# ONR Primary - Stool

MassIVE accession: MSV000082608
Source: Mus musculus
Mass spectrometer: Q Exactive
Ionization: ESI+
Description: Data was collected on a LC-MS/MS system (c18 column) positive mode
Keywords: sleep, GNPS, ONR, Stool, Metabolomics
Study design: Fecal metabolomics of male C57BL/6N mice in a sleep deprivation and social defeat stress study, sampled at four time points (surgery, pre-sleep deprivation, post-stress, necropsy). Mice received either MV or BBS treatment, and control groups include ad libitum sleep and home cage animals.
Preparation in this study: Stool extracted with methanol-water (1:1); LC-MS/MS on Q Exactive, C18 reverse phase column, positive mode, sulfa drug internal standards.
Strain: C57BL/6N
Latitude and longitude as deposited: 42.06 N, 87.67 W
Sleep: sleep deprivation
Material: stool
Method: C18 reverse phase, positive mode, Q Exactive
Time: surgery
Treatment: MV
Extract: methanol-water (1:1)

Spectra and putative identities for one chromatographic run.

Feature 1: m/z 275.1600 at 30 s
275.1606	563	precursor
229.1556	63	C11H21N2O3+ (CH2O2 lost)
215.1751	238
172.0967	67	C8H14NO3+
158.1178	143	C8H16NO2+
154.0859	59	C8H12NO2+
144.1018	80	C7H14NO2+
140.0704	347	C7H10NO2+
138.0550	152	C7H8NO2+
130.0863	649	C6H12NO2+
126.0552	67	C6H8NO2+
112.0756	425	C6H10NO+
101.0597	145	C5H9O2+
100.0756	129	C5H10NO+
86.0964	140	C5H12N+
84.0809	999	C5H10N+
72.0813	60	C4H10N+
70.0654	277	C4H8N+
Result: Ion C12H23N2O5+, likely [M+H]+ of C12H22N2O5; structure open.
Structure candidates for C12H22N2O5 [M+H]+, most likely first: CC(C)C(NCC(=O)NC(C(=O)O)C(C)C)C(=O)O 15%; none of these 85%

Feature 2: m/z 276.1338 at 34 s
276.1350	999	precursor
258.1243	608	C14H16N3O2+ (H2O lost)
258.0637	124
230.1275	75
218.0697	104
182.0316	71
144.1026	77	C7H14NO2+
138.0549	69	C7H8NO2+
130.0864	353	C6H12NO2+
116.0705	69	C5H10NO2+
101.0597	109	C5H9O2+
99.1276	69
86.0967	268	C5H12N+
84.0808	439	C5H10N+
72.0809	88	C4H10N+
70.0655	102	C4H8N+
55.0546	70	C4H7+
54.0240	51
Result: Best ion formula, uncertain: C14H18N3O3+.
Structure candidates for C14H17N3O3 [M+H]+, most likely first: Alanyl-tryptophan, CC(N)C(=O)NC(Cc1c[nH]c2ccccc12)C(=O)O 13%; none of these 87%

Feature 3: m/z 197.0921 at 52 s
197.0925	315	precursor
183.0924	70
180.0655	112	C9H10NO3+ (NH3 lost)
179.0813	143	C9H11N2O2+ (H2O lost)
174.9848	274
162.0542	100	C9H8NO2+ (H2O + NH3 lost)
154.0863	145	C8H12NO2+ (HNCO lost)
153.1014	72	C8H13N2O+ (CO2 lost)
151.0760	77
149.1320	62
136.0756	999	C8H10NO+ (CH3NO2 lost)
134.0963	88
113.9634	71
109.0758	69	C6H9N2+ (C3H4O3 lost)
87.0441	72	C4H7O2+
84.0809	90	C5H10N+
70.0653	90	C4H8N+
64.9081	64
Result: Ion formula C9H13N2O3+; adduct and structure open.

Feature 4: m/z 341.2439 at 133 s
323.2330	153	C18H31N2O3+ (H2O lost)
305.2216	148	C18H29N2O2+ (2 H2O lost)
297.1441	165
222.1131	52
220.1694	999	C14H22NO+
205.0968	66
182.1172	219	C10H16NO2+
178.1220	46	C11H16NO+
166.0501	175	C8H8NO3+
164.1077	232	C10H14NO+
138.0546	49	C7H8NO2+
135.1166	461	C10H15+
126.0549	323	C6H8NO2+
108.0441	106	C6H6NO+
93.0701	75	C7H9+
86.0602	206	C4H8NO+
84.0808	60	C5H10N+
70.0655	54	C4H8N+
Result: Ion formula C18H33N2O4+; adduct and structure open.

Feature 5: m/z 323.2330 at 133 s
305.2210	55
300.1116	42
224.0899	186
221.1740	47
220.1695	999	C14H22NO+
182.1175	242	C10H16NO2+
178.1223	67	C11H16NO+
164.1069	185	C10H14NO+
152.8770	41
135.1166	567	C10H15+
126.0914	57	C7H12NO+
110.0704	47
98.0603	61	C5H8NO+
93.0700	137	C7H9+
86.0963	55	C5H12N+
86.0601	347	C4H8NO+
84.0809	92	C5H10N+
70.0652	42	C4H8N+
Result: Ion formula C18H31N2O3+; adduct and structure open. Another ion of the same compound would help confirm this. May be an in-source fragment of 4.

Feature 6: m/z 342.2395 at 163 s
317.8860	45
227.1748	147	C12H23N2O2+
209.1657	49	C12H21N2O+
204.2013	43
186.0689	43
182.0807	49	C9H12NO3+
164.0706	52	C9H10NO2+
138.0549	62	C7H8NO2+
129.1020	999	C6H13N2O+
123.8714	38
117.0707	34
116.0707	224	C5H10NO2+
110.0707	33
88.9694	36
88.9022	45
86.0965	73	C5H12N+
84.0809	159	C5H10N+
70.0654	208	C4H8N+
Result: Ion C17H32N3O4+, likely [M+H]+ of C17H31N3O4; structure open.
Structure candidates for C17H31N3O4 [M+H]+, most likely first: Ile-Ile-Pro, CCC(C)C(N)C(=O)NC(C(=O)N1CCCC1C(=O)O)C(C)CC 9%; Ile-Leu-Pro, CCC(C)C(N)C(=O)NC(CC(C)C)C(=O)N1CCCC1C(=O)O 5%; Leu-Ile-Pro, CCC(C)C(NC(=O)C(N)CC(C)C)C(=O)N1CCCC1C(=O)O 5%; Leu-Leu-Pro, CC(C)CC(N)C(=O)NC(CC(C)C)C(=O)N1CCCC1C(=O)O 4%; none of these 77%

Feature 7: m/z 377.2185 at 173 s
377.2191	999	precursor
359.2104	41
335.2072	329	C17H27N4O3+ (C2H2O lost)
331.2123	337	C18H27N4O2+ (CH2O2 lost)
291.2172	35
290.2067	35
289.2022	919	C16H25N4O+ (C3H4O3 lost)
274.1910	333	C16H24N3O+
86.0965	74	C5H12N+
Result: Best formula C19H28N4O4 as [M+H]+; not identified further.

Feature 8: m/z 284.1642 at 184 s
284.1642	160	precursor
265.1051	32
238.1441	109
208.1330	38
147.0802	88	C10H11O+
138.0913	146	C8H12NO+
136.0760	34	C8H10NO+
121.1013	167	C9H13+
121.0648	999	C8H9O+
119.0857	165	C9H11+
107.0486	40
105.0700	188	C8H9+
93.0699	103	C7H9+
91.0543	115	C7H7+
84.0809	91	C5H10N+
79.0545	45	C6H7+
70.0654	46	C4H8N+
Result: C18H21NO2, [M+H]+: FA 10:4 amide of tyramine or an isomer (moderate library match). The chain is known only by its carbons and double bonds.
